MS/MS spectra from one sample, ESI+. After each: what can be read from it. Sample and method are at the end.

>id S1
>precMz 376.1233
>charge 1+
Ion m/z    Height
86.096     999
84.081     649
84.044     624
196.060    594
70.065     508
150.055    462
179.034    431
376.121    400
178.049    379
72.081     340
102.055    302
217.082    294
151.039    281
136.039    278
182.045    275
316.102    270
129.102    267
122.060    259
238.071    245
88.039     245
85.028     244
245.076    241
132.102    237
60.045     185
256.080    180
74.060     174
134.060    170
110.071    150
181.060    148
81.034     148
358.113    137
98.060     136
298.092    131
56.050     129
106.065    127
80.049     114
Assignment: Composition C15H22NO10+; not identified further. Eluted at 199 s.
Peak formulas, by exact mass: m/z 56.050 C3H6N+ | m/z 60.045 C2H6NO+ | m/z 70.065 C4H8N+ | m/z 72.081 C4H10N+ | m/z 74.060 C3H8NO+ | m/z 80.049 C5H6N+ | m/z 81.034 C5H5O+ | m/z 84.044 C4H6NO+ | m/z 84.081 C5H10N+ | m/z 85.028 C4H5O2+ | m/z 86.096 C5H12N+ | m/z 88.039 C3H6NO2+ | m/z 98.060 C5H8NO+ | m/z 102.055 C4H8NO2+ | m/z 106.065 C7H8N+ | m/z 122.060 C7H8NO+ | m/z 132.102 C6H14NO2+ | m/z 134.060 C8H8NO+ | m/z 136.039 C7H6NO2+ | m/z 150.055 C8H8NO2+ | m/z 151.039 C8H7O3+ | m/z 178.049 C9H8NO3+ | m/z 179.034 C9H7O4+ | m/z 182.045 C8H8NO4+ | m/z 196.060 C9H10NO4+ | m/z 238.071 C11H12NO5+ | m/z 256.080 C11H14NO6+ | m/z 298.092 C13H16NO7+ | m/z 316.102 C13H18NO8+ | m/z 358.113 C15H20NO9+ | m/z 376.121 precursor

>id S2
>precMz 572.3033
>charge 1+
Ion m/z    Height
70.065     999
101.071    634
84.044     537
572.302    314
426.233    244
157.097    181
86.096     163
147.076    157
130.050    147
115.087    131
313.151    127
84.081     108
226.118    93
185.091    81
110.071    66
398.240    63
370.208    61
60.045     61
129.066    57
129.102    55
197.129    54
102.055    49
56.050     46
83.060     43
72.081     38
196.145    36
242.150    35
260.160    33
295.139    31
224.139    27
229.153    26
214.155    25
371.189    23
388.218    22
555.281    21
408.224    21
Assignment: C24H42N7O9+; most likely C24H41N7O9 as [M+H]+. No structure assigned. Class: Polypeptides. Eluted at 198 s.
Peak formulas, by exact mass: m/z 56.050 C3H6N+ | m/z 60.045 C2H6NO+ | m/z 70.065 C4H8N+ | m/z 83.060 C4H7N2+ | m/z 84.044 C4H6NO+ | m/z 84.081 C5H10N+ | m/z 86.096 C5H12N+ | m/z 101.071 C4H9N2O+ | m/z 102.055 C4H8NO2+ | m/z 110.071 C5H8N3+ | m/z 115.087 C5H11N2O+ | m/z 129.066 C5H9N2O2+ | m/z 129.102 C6H13N2O+ | m/z 130.050 C5H8NO3+ | m/z 147.076 C5H11N2O3+ | m/z 157.097 C7H13N2O2+ | m/z 185.091 C8H13N2O3+ | m/z 197.129 C10H17N2O2+ | m/z 226.118 C10H16N3O3+ | m/z 313.151 C13H21N4O5+ | m/z 370.208 C16H28N5O5+ | m/z 398.240 C18H32N5O5+ | m/z 426.233 C19H32N5O6+ | m/z 572.302 precursor

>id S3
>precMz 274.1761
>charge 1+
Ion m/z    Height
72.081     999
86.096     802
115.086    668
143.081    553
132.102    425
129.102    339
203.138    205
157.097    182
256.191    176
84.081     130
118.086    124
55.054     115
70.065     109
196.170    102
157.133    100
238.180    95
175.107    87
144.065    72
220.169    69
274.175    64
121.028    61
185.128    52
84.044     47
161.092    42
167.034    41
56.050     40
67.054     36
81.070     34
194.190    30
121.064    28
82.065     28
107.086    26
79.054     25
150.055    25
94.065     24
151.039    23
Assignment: C12H24N3O4+; most likely C12H23N3O4 as [M+H]+. No structure assigned. Eluted at 202 s.
Structure candidates for C12H23N3O4 [M+H]+, most likely first: Ala-Ala-Ile, CCC(C)C(NC(=O)C(C)NC(=O)C(C)N)C(=O)O: 0.12 | Gly-Val-Val, CC(C)C(NC(=O)C(NC(=O)CN)C(C)C)C(=O)O: 0.12 | other: 0.76
Peak formulas, by exact mass: m/z 55.054 C4H7+ | m/z 70.065 C4H8N+ | m/z 72.081 C4H10N+ | m/z 84.044 C4H6NO+ | m/z 84.081 C5H10N+ | m/z 86.096 C5H12N+ | m/z 115.086 C5H11N2O+ | m/z 118.086 C5H12NO2+ | m/z 121.028 C7H5O2+ | m/z 129.102 C6H13N2O+ | m/z 132.102 C6H14NO2+ | m/z 143.081 C6H11N2O2+ | m/z 144.065 C6H10NO3+ | m/z 157.097 C7H13N2O2+ | m/z 157.133 C8H17N2O+ | m/z 161.092 C6H13N2O3+ | m/z 175.107 C7H15N2O3+ | m/z 185.128 C9H17N2O2+ | m/z 203.138 C9H19N2O3+ | m/z 274.175 precursor

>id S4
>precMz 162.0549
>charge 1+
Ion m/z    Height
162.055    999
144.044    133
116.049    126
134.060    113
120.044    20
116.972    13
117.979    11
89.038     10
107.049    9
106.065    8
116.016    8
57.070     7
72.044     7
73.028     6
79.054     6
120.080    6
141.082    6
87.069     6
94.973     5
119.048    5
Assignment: C9H8NO2+; most likely C9H7NO2 as [M+H]+. No structure assigned. Class: Quinolines and derivatives. Eluted at 205 s.
Structure candidates for C9H7NO2 [M+H]+, most likely first: Quinoline-4,8-diol, Oc1ccnc2c(O)cccc12: 0.06 | quinoline-2,6-diol, Oc1ccc2nc(O)ccc2c1: 0.05 | 1,5-isoquinolinediol, O=c1[nH]ccc2c(O)cccc12: 0.04 | 4,6-Dihydroxyquinoline, O=c1cc[nH]c2ccc(O)cc12: 0.04 | other: 0.81
Peak formulas, by exact mass: m/z 73.028 C3H5O2+ | m/z 79.054 C6H7+ | m/z 89.038 C7H5+ | m/z 106.065 C7H8N+ | m/z 107.049 C7H7O+ | m/z 116.049 C8H6N+ | m/z 120.044 C7H6NO+ | m/z 134.060 C8H8NO+ | m/z 144.044 C9H6NO+ | m/z 162.055 precursor

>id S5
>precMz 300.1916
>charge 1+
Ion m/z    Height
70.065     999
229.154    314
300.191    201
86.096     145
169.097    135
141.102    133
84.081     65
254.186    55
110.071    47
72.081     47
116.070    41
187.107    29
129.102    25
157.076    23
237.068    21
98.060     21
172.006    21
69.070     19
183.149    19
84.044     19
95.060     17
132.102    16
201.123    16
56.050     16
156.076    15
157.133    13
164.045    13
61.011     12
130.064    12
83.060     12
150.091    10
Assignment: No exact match. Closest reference: diprotin A, CCC(C)C(N)C(=O)N1CCCC1C(=O)NC(C(=O)O)C(C)CC ([M+H]+ 342.2387), shifted by -42.0470 (-C3H6). Formula C14H25N3O4, [M+H]+. Treat the relationship as a lead only. Eluted at 207 s.
Peak formulas, by exact mass: m/z 69.070 C5H9+ | m/z 70.065 C4H8N+ | m/z 86.096 C5H12N+ | m/z 98.060 C5H8NO+ | m/z 116.070 C5H10NO2+ | m/z 132.102 C6H14NO2+ | m/z 141.102 C7H13N2O+ | m/z 169.097 C8H13N2O2+ | m/z 183.149 C10H19N2O+ | m/z 187.107 C8H15N2O3+ | m/z 229.154 C11H21N2O3+ | m/z 300.191 precursor

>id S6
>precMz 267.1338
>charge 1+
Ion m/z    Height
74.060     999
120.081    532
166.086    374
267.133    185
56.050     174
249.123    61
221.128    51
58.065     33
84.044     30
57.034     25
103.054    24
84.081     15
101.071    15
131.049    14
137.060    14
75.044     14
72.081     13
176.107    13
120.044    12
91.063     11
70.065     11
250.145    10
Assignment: Neutral formula C13H18N2O4 ([M+H]+); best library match H-Thr-Phe-OH, SMILES CC(O)C(N)C(=O)NC(Cc1ccccc1)C(=O)O. Eluted at 195 s.
Peak formulas, by exact mass: m/z 56.050 C3H6N+ | m/z 57.034 C3H5O+ | m/z 58.065 C3H8N+ | m/z 70.065 C4H8N+ | m/z 72.081 C4H10N+ | m/z 74.060 C3H8NO+ | m/z 84.044 C4H6NO+ | m/z 84.081 C5H10N+ | m/z 101.071 C4H9N2O+ | m/z 120.081 C8H10N+ phenylalanine immonium | m/z 131.049 C9H7O+ | m/z 137.060 C8H9O2+ | m/z 166.086 C9H12NO2+ | m/z 176.107 C11H14NO+ | m/z 221.128 C12H17N2O2+ | m/z 249.123 C13H17N2O3+ | m/z 267.133 precursor

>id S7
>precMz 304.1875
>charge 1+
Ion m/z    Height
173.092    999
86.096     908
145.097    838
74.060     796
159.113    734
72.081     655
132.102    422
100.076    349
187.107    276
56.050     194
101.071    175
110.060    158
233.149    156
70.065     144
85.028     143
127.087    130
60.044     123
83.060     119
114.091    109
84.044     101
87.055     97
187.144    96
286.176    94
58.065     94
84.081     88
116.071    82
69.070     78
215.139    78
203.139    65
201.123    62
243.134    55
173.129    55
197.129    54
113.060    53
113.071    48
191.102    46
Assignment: C13H26N3O5+; most likely C13H25N3O5 as [M+H]+. No structure assigned. Eluted at 199 s.
Structure candidates for C13H25N3O5 [M+H]+, most likely first: Thr-Ala-Ile, CCC(C)C(NC(=O)C(C)NC(=O)C(N)C(C)O)C(=O)O: 0.26 | Thr-Ala-Leu, CC(C)CC(NC(=O)C(C)NC(=O)C(N)C(C)O)C(=O)O: 0.09 | other: 0.65
Peak formulas, by exact mass: m/z 56.050 C3H6N+ | m/z 58.065 C3H8N+ | m/z 60.044 C2H6NO+ | m/z 69.070 C5H9+ | m/z 70.065 C4H8N+ | m/z 72.081 C4H10N+ | m/z 74.060 C3H8NO+ | m/z 83.060 C4H7N2+ | m/z 84.044 C4H6NO+ | m/z 84.081 C5H10N+ | m/z 85.028 C4H5O2+ | m/z 86.096 C5H12N+ | m/z 87.055 C3H7N2O+ | m/z 100.076 C5H10NO+ | m/z 101.071 C4H9N2O+ | m/z 110.060 C6H8NO+ | m/z 113.060 C6H9O2+ | m/z 113.071 C5H9N2O+ | m/z 114.091 C6H12NO+ | m/z 116.071 C5H10NO2+ | m/z 127.087 C6H11N2O+ | m/z 132.102 C6H14NO2+ | m/z 145.097 C6H13N2O2+ | m/z 159.113 C7H15N2O2+ | m/z 173.092 C7H13N2O3+ | m/z 173.129 C8H17N2O2+ | m/z 187.107 C8H15N2O3+ | m/z 187.144 C9H19N2O2+ | m/z 191.102 C7H15N2O4+ | m/z 197.129 C10H17N2O2+ | m/z 201.123 C9H17N2O3+ | m/z 203.139 C9H19N2O3+ | m/z 215.139 C10H19N2O3+ | m/z 233.149 C10H21N2O4+ | m/z 243.134 C11H19N2O4+ | m/z 286.176 C13H24N3O4+

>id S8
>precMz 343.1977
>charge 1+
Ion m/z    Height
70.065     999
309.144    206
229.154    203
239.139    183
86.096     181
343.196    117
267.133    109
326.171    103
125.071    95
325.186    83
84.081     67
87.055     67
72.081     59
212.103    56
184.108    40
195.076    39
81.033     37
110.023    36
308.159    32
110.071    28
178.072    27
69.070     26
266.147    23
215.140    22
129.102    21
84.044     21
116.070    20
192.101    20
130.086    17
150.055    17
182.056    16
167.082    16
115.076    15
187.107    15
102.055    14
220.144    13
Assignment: C15H27N4O5+; most likely C15H26N4O5 as [M+H]+. No structure assigned. Eluted at 202 s.
Structure candidates for C15H26N4O5 [M+H]+, most likely first: Asn-Ile-Pro, CCC(C)C(NC(=O)C(N)CC(N)=O)C(=O)N1CCCC1C(=O)O: 0.12 | Asn-Leu-Pro, CC(C)CC(NC(=O)C(N)CC(N)=O)C(=O)N1CCCC1C(=O)O: 0.05 | other: 0.83
Peak formulas, by exact mass: m/z 70.065 C4H8N+ | m/z 72.081 C4H10N+ | m/z 84.081 C5H10N+ | m/z 86.096 C5H12N+ | m/z 87.055 C3H7N2O+ | m/z 125.071 C6H9N2O+ | m/z 184.108 C8H14N3O2+ | m/z 212.103 C9H14N3O3+ | m/z 229.154 C11H21N2O3+ | m/z 239.139 C12H19N2O3+ | m/z 267.133 C13H19N2O4+ | m/z 325.186 C15H25N4O4+ | m/z 326.171 C15H24N3O5+ | m/z 343.196 precursor

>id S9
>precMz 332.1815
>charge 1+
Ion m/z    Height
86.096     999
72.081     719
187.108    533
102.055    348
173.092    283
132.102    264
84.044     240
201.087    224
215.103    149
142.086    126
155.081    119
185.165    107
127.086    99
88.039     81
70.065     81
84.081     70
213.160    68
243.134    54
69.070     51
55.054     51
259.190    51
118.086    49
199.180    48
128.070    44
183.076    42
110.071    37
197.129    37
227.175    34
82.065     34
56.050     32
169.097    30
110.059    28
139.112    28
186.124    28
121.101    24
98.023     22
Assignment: C14H26N3O6+; most likely C14H25N3O6 as [M+H]+. No structure assigned. Eluted at 201 s.
Peak formulas, by exact mass: m/z 55.054 C4H7+ | m/z 69.070 C5H9+ | m/z 70.065 C4H8N+ | m/z 72.081 C4H10N+ | m/z 84.044 C4H6NO+ | m/z 84.081 C5H10N+ | m/z 86.096 C5H12N+ | m/z 88.039 C3H6NO2+ | m/z 102.055 C4H8NO2+ | m/z 118.086 C5H12NO2+ | m/z 127.086 C6H11N2O+ | m/z 128.070 C6H10NO2+ | m/z 132.102 C6H14NO2+ | m/z 142.086 C7H12NO2+ | m/z 155.081 C7H11N2O2+ | m/z 173.092 C7H13N2O3+ | m/z 183.076 C8H11N2O3+ | m/z 185.165 C10H21N2O+ | m/z 187.108 C8H15N2O3+ | m/z 199.180 C11H23N2O+ | m/z 201.087 C8H13N2O4+ | m/z 213.160 C11H21N2O2+ | m/z 215.103 C9H15N2O4+ | m/z 243.134 C11H19N2O4+

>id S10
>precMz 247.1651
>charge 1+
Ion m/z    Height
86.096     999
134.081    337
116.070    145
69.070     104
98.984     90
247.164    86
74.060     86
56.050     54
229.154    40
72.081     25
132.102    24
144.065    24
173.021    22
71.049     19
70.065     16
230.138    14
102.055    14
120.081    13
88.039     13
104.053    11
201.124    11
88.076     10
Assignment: C11H23N2O4+; most likely C11H22N2O4 as [M+H]+. No structure assigned. Class: Carboxylic acids and derivatives. Eluted at 200 s.
Structure candidates for C11H22N2O4 [M+H]+, most likely first: CCC(C)C(N)C(=O)NC(C(=O)OC)C(C)O (in silico): 0.10 | other: 0.90
Peak formulas, by exact mass: m/z 56.050 C3H6N+ | m/z 69.070 C5H9+ | m/z 74.060 C3H8NO+ | m/z 86.096 C5H12N+ | m/z 116.070 C5H10NO2+ | m/z 134.081 C5H12NO3+ | m/z 229.154 C11H21N2O3+ | m/z 247.164 precursor

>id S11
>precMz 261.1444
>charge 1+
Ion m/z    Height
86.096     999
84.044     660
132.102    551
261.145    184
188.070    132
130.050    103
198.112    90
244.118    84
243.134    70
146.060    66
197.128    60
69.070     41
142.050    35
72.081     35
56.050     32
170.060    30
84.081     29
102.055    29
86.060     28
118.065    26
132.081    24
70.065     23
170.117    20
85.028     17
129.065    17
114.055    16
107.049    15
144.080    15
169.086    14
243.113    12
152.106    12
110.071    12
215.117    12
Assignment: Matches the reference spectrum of gamma-Glutamylleucine. Formula C11H20N2O5, ion [M+H]+, structure CC(C)CC(NC(=O)CCC(N)C(=O)O)C(=O)O. No standard was run, so an isomer is possible. Eluted at 207 s.
Peak formulas, by exact mass: m/z 56.050 C3H6N+ | m/z 84.044 C4H6NO+ | m/z 86.060 C4H8NO+ | m/z 86.096 C5H12N+ | m/z 102.055 C4H8NO2+ | m/z 130.050 C5H8NO3+ | m/z 132.102 C6H14NO2+ | m/z 142.050 C6H8NO3+ | m/z 152.106 C9H14NO+ | m/z 169.086 C9H13O3+ | m/z 170.117 C9H16NO2+ | m/z 198.112 C10H16NO3+ | m/z 243.134 C11H19N2O4+ | m/z 244.118 C11H18NO5+ | m/z 261.145 precursor

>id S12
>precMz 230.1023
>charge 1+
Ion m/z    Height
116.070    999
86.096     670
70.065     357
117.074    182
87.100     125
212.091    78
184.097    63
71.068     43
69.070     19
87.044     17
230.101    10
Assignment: C10H16NO5+; most likely C10H15NO5 as [M+H]+. No structure assigned. Eluted at 206 s.
Structure candidates for C10H15NO5 [M+H]+, most likely first: 1-(4-carboxybutanoyl)pyrrolidine-2-carboxylic acid, O=C(O)CCCC(=O)N1CCCC1C(=O)O: 0.16 | CC(CC(=O)O)C(=O)N1CCCC1C(=O)O: 0.16 | 1-[(3R)-3-carboxybutanoyl]pyrrolidine-2-carboxylic acid, CC(CC(=O)N1CCCC1C(=O)O)C(=O)O: 0.16 | other: 0.52
Peak formulas, by exact mass: m/z 70.065 C4H8N+ | m/z 86.096 C5H12N+ | m/z 116.070 C5H10NO2+ | m/z 184.097 C9H14NO3+ | m/z 212.091 C10H14NO4+ | m/z 230.101 precursor

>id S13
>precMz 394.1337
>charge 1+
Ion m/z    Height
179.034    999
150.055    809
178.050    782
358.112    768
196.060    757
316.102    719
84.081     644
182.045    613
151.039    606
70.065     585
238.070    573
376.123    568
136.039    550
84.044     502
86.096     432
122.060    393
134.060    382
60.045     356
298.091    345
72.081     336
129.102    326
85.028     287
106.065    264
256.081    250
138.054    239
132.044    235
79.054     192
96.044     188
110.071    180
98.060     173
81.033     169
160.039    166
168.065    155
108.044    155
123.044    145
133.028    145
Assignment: Composition C15H24NO11+; not identified further. Eluted at 198 s.
Peak formulas, by exact mass: m/z 60.045 C2H6NO+ | m/z 70.065 C4H8N+ | m/z 72.081 C4H10N+ | m/z 79.054 C6H7+ | m/z 81.033 C5H5O+ | m/z 84.044 C4H6NO+ | m/z 84.081 C5H10N+ | m/z 85.028 C4H5O2+ | m/z 86.096 C5H12N+ | m/z 96.044 C5H6NO+ | m/z 98.060 C5H8NO+ | m/z 106.065 C7H8N+ | m/z 108.044 C6H6NO+ | m/z 122.060 C7H8NO+ | m/z 123.044 C7H7O2+ | m/z 132.044 C8H6NO+ | m/z 133.028 C8H5O2+ | m/z 134.060 C8H8NO+ | m/z 136.039 C7H6NO2+ | m/z 138.054 C7H8NO2+ | m/z 150.055 C8H8NO2+ | m/z 151.039 C8H7O3+ | m/z 160.039 C9H6NO2+ | m/z 168.065 C8H10NO3+ | m/z 178.050 C9H8NO3+ | m/z 179.034 C9H7O4+ | m/z 182.045 C8H8NO4+ | m/z 196.060 C9H10NO4+ | m/z 256.081 C11H14NO6+ | m/z 298.091 C13H16NO7+ | m/z 316.102 C13H18NO8+ | m/z 358.112 C15H20NO9+ | m/z 376.123 C15H22NO10+

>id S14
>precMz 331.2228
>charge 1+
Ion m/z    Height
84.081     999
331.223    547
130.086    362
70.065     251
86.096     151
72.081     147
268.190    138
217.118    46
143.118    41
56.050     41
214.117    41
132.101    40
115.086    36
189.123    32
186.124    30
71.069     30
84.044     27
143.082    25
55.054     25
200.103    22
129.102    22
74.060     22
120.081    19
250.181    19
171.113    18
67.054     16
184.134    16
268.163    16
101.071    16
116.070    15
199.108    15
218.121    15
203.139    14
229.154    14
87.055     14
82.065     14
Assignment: C16H31N2O5+; most likely C16H30N2O5 as [M+H]+. No structure assigned. Eluted at 205 s.
Structure candidates for C16H30N2O5 [M+H]+, most likely first: NC(CCCCNC(=O)CCCCCCCCC(=O)O)C(=O)O (in silico): 0.12 | NCCCCC(NC(=O)CCCCCCCCC(=O)O)C(=O)O (in silico): 0.07 | other: 0.81
Peak formulas, by exact mass: m/z 56.050 C3H6N+ | m/z 70.065 C4H8N+ | m/z 72.081 C4H10N+ | m/z 84.081 C5H10N+ | m/z 86.096 C5H12N+ | m/z 130.086 C6H12NO2+ | m/z 143.118 C7H15N2O+ | m/z 217.118 C9H17N2O4+ | m/z 268.190 C15H26NO3+ | m/z 331.223 precursor

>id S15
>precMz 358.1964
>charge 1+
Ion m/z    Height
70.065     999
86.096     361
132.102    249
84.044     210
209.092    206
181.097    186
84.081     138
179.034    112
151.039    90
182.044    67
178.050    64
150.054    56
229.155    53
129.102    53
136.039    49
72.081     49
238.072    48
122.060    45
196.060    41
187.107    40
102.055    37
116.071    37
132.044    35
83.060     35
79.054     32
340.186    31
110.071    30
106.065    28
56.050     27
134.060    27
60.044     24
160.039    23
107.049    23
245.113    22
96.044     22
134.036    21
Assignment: C16H28N3O6+; most likely C16H27N3O6 as [M+H]+. No structure assigned. Eluted at 206 s.
Structure candidates for C16H27N3O6 [M+H]+, most likely first: Glu-Pro-Ile, CCC(C)C(NC(=O)C1CCCN1C(=O)C(N)CCC(=O)O)C(=O)O: 0.15 | Glu-Pro-Leu, CC(C)CC(NC(=O)C1CCCN1C(=O)C(N)CCC(=O)O)C(=O)O: 0.08 | Glu-Ile-Pro, CCC(C)C(NC(=O)C(N)CCC(=O)O)C(=O)N1CCCC1C(=O)O: 0.06 | other: 0.71
Peak formulas, by exact mass: m/z 70.065 C4H8N+ | m/z 72.081 C4H10N+ | m/z 84.044 C4H6NO+ | m/z 84.081 C5H10N+ | m/z 86.096 C5H12N+ | m/z 122.060 C7H8NO+ | m/z 129.102 C6H13N2O+ | m/z 132.102 C6H14NO2+ | m/z 136.039 C7H6NO2+ | m/z 150.054 C8H8NO2+ | m/z 151.039 C8H7O3+ | m/z 178.050 C9H8NO3+ | m/z 179.034 C9H7O4+ | m/z 181.097 C9H13N2O2+ | m/z 182.044 C8H8NO4+ | m/z 196.060 C9H10NO4+ | m/z 209.092 C10H13N2O3+ | m/z 229.155 C11H21N2O3+

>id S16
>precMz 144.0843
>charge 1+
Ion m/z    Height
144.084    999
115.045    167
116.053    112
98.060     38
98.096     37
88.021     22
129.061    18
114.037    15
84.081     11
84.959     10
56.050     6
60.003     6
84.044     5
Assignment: Composition C7H14NS+; not identified further. Eluted at 204 s.
Structure candidates, most likely first: 2-sec-Butyl-4,5-dihydrothiazole, CCC(C)C1=NCCS1 as [M+H]+: 0.26 | 3,3-diethyl-2H-1,3-thiazol-3-ium, CC[N+]1(CC)C=CSC1 as [M]+: 0.07 | 3-ethyl-4,5-dimethyl-2H-1,3-thiazole, CCN1CSC(C)=C1C as [M+H]+: 0.07 | CCC1=[N+](CC)CCS1 as [M]+ (in silico): 0.05 | other: 0.55
Peak formulas, by exact mass: m/z 84.081 C5H10N+ | m/z 88.021 C3H6NS+ | m/z 98.096 C6H12N+ | m/z 114.037 C5H8NS+ | m/z 116.053 C5H10NS+ | m/z 144.084 precursor

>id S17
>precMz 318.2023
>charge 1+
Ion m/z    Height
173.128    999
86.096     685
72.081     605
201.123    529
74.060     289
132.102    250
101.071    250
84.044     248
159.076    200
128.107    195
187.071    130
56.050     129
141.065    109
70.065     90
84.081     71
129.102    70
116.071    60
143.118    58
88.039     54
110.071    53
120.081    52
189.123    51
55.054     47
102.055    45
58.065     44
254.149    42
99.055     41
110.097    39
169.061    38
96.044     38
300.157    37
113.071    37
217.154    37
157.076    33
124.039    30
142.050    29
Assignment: C14H28N3O5+; most likely C14H27N3O5 as [M+H]+. No structure assigned. Eluted at 198 s.
Structure candidates for C14H27N3O5 [M+H]+, most likely first: Val-Thr-Val, CC(C)C(N)C(=O)NC(C(=O)NC(C(=O)O)C(C)C)C(C)O: 0.26 | other: 0.74
Peak formulas, by exact mass: m/z 55.054 C4H7+ | m/z 56.050 C3H6N+ | m/z 58.065 C3H8N+ | m/z 70.065 C4H8N+ | m/z 72.081 C4H10N+ | m/z 74.060 C3H8NO+ | m/z 84.044 C4H6NO+ | m/z 84.081 C5H10N+ | m/z 86.096 C5H12N+ | m/z 88.039 C3H6NO2+ | m/z 99.055 C4H7N2O+ | m/z 101.071 C4H9N2O+ | m/z 102.055 C4H8NO2+ | m/z 110.071 C5H8N3+ | m/z 116.071 C5H10NO2+ | m/z 120.081 C8H10N+ | m/z 128.107 C7H14NO+ | m/z 129.102 C6H13N2O+ | m/z 132.102 C6H14NO2+ | m/z 141.065 C6H9N2O2+ | m/z 143.118 C7H15N2O+ | m/z 159.076 C6H11N2O3+ | m/z 173.128 C8H17N2O2+ | m/z 187.071 C7H11N2O4+ | m/z 189.123 C8H17N2O3+ | m/z 201.123 C9H17N2O3+ | m/z 254.149 C12H20N3O3+

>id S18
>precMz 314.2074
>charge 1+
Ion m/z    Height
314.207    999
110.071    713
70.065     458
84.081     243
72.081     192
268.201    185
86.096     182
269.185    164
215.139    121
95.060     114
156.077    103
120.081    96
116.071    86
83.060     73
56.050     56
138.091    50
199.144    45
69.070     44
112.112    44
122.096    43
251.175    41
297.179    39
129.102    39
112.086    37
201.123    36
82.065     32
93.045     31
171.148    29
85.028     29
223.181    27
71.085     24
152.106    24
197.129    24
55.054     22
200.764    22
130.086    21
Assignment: Best ion formula, uncertain: C15H28N3O4+. Eluted at 205 s.
Peak formulas, by exact mass: m/z 56.050 C3H6N+ | m/z 69.070 C5H9+ | m/z 70.065 C4H8N+ | m/z 72.081 C4H10N+ | m/z 82.065 C5H8N+ | m/z 83.060 C4H7N2+ | m/z 84.081 C5H10N+ | m/z 85.028 C4H5O2+ | m/z 86.096 C5H12N+ | m/z 93.045 C5H5N2+ | m/z 95.060 C5H7N2+ | m/z 110.071 C5H8N3+ | m/z 112.086 C5H10N3+ | m/z 112.112 C7H14N+ | m/z 116.071 C5H10NO2+ | m/z 120.081 C8H10N+ | m/z 122.096 C8H12N+ | m/z 129.102 C6H13N2O+ | m/z 138.091 C8H12NO+ | m/z 156.077 C6H10N3O2+ | m/z 171.148 C9H19N2O+ | m/z 199.144 C10H19N2O2+ | m/z 201.123 C9H17N2O3+ | m/z 215.139 C10H19N2O3+ | m/z 251.175 C14H23N2O2+ | m/z 268.201 C14H26N3O2+ | m/z 269.185 C14H25N2O3+ | m/z 297.179 C15H25N2O4+ | m/z 314.207 precursor

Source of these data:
Species: Mus musculus
MS platform: Q Exactive
Preparation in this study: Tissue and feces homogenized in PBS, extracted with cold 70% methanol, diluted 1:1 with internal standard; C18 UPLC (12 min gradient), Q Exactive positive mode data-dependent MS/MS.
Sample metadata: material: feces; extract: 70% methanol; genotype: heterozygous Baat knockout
Data set: BAAT knockout mouse metabolome
